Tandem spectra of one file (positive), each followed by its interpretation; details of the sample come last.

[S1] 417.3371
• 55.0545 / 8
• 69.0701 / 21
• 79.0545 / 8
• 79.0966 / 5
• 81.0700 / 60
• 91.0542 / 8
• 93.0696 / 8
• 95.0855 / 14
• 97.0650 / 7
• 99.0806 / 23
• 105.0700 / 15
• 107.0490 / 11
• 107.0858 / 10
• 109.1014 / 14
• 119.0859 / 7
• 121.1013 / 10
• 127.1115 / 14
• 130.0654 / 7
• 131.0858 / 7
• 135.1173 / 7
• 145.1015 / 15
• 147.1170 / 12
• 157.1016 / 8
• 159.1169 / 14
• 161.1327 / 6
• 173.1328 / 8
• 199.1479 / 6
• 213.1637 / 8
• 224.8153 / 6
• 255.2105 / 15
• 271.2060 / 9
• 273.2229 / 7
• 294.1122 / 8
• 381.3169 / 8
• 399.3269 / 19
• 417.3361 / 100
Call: The ion is C27H45O3+. Class: Steroids and steroid derivatives. Observed at 5.2 min.
Assigned peaks: 417.3361 precursor; 399.3269 C27H43O2+ (H2O lost); 381.3169 C27H41O+ (2 H2O lost); 271.2060 C19H27O+; 255.2105 C19H27+; 213.1637 C16H21+; 199.1479 C15H19+; 173.1328 C13H17+; 161.1327 C12H17+; 159.1169 C12H15+; 157.1016 C12H13+; 147.1170 C11H15+; 145.1015 C11H13+; 135.1173 C10H15+; 131.0858 C10H11+; 127.1115 C8H15O+; 121.1013 C9H13+; 119.0859 C9H11+; 109.1014 C8H13+; 107.0858 C8H11+; 107.0490 C7H7O+; 105.0700 C8H9+; 99.0806 C6H11O+; 97.0650 C6H9O+; 95.0855 C7H11+; 93.0696 C7H9+; 91.0542 C7H7+; 81.0700 C6H9+; 79.0545 C6H7+; 69.0701 C5H9+; 55.0545 C4H7+

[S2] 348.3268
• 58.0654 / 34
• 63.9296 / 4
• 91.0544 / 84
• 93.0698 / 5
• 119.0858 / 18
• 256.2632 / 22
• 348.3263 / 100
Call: The ion is C23H42NO+. Class: Benzene and substituted derivatives. Observed at 5.8 min.
Assigned peaks: 348.3263 precursor; 256.2632 C16H34NO+ (C7H8 lost); 119.0858 C9H11+; 93.0698 C7H9+; 91.0544 C7H7+; 58.0654 C3H8N+

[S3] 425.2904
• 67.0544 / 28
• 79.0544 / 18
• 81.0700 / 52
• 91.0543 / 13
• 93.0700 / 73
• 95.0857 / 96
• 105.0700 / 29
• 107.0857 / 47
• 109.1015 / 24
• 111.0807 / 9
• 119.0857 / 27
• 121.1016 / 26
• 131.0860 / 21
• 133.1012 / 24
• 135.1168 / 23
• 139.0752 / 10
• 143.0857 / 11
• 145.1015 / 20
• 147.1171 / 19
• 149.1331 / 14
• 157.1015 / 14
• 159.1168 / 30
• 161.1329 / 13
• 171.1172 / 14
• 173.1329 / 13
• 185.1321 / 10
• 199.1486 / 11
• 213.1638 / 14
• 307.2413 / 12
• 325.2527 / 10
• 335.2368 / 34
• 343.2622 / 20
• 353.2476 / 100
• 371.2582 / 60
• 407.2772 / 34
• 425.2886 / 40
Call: Likely formula C24H40O6 ([M+H]+, ion C24H41O6+). Class: Steroids and steroid derivatives. Observed at 6.0 min.
Assigned peaks: 425.2886 precursor; 371.2582 C24H35O3+ (3 H2O lost); 353.2476 C24H33O2+ (H8O4 lost); 343.2622 C23H35O2+ (CH6O4 lost); 335.2368 C24H31O+ (H10O5 lost); 325.2527 C23H33O+; 307.2413 C23H31+; 213.1638 C16H21+; 199.1486 C15H19+; 185.1321 C14H17+; 173.1329 C13H17+; 171.1172 C13H15+; 161.1329 C12H17+; 159.1168 C12H15+; 157.1015 C12H13+; 149.1331 C11H17+; 147.1171 C11H15+; 145.1015 C11H13+; 143.0857 C11H11+; 139.0752 C8H11O2+; 135.1168 C10H15+; 133.1012 C10H13+; 131.0860 C10H11+; 121.1016 C9H13+; 119.0857 C9H11+; 111.0807 C7H11O+; 109.1015 C8H13+; 107.0857 C8H11+; 105.0700 C8H9+; 95.0857 C7H11+; 93.0700 C7H9+; 91.0543 C7H7+; 81.0700 C6H9+; 79.0544 C6H7+; 67.0544 C5H7+
Structure candidates for C24H40O6 [M+H]+, most likely first: CC(CCC(=O)O)C1CCC2C3C(O)C(O)C4CC(O)CCC4(C)C3CC(O)C12C, p=25%; CC(CCC(=O)O)C1CCC2C3C(O)C(O)C4CC(O)C(O)CC4(C)C3CCC12C, p=7%; CC(CCC(=O)O)C1(O)CCC2C3C(O)CC4(O)CC(O)CCC4(C)C3CCC21C, p=5%; CC(CC(O)C(=O)O)C1CCC2C3C(O)C(O)C4CC(O)CCC4(C)C3CCC12C (in silico), p=4%; something else, p=59%

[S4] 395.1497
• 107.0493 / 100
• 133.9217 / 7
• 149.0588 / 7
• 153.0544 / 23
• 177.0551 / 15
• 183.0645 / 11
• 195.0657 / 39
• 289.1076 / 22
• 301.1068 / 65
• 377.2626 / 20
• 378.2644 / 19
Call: The ion is C23H23O6+. Class: Diarylheptanoids. Observed at 6.4 min.
Assigned peaks: 301.1068 C17H17O5+ (C6H6O lost); 289.1076 C16H17O5+; 195.0657 C10H11O4+; 183.0645 C9H11O4+; 177.0551 C10H9O3+; 153.0544 C8H9O3+; 107.0493 C7H7O+

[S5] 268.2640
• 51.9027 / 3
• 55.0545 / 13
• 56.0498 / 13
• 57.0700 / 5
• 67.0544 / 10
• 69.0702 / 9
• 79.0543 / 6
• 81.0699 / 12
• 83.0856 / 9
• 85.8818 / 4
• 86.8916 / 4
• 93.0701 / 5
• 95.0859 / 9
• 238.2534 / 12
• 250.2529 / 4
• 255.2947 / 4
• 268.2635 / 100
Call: The ion is C17H34NO+. Observed at 6.4 min.
Assigned peaks: 268.2635 precursor; 250.2529 C17H32N+ (H2O lost); 238.2534 C16H32N+ (CH2O lost); 95.0859 C7H11+; 93.0701 C7H9+; 83.0856 C6H11+; 81.0699 C6H9+; 79.0543 C6H7+; 69.0702 C5H9+; 67.0544 C5H7+; 57.0700 C4H9+; 56.0498 C3H6N+; 55.0545 C4H7+

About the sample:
Organism or sample type: Mus musculus
MS platform: Q Exactive
Project: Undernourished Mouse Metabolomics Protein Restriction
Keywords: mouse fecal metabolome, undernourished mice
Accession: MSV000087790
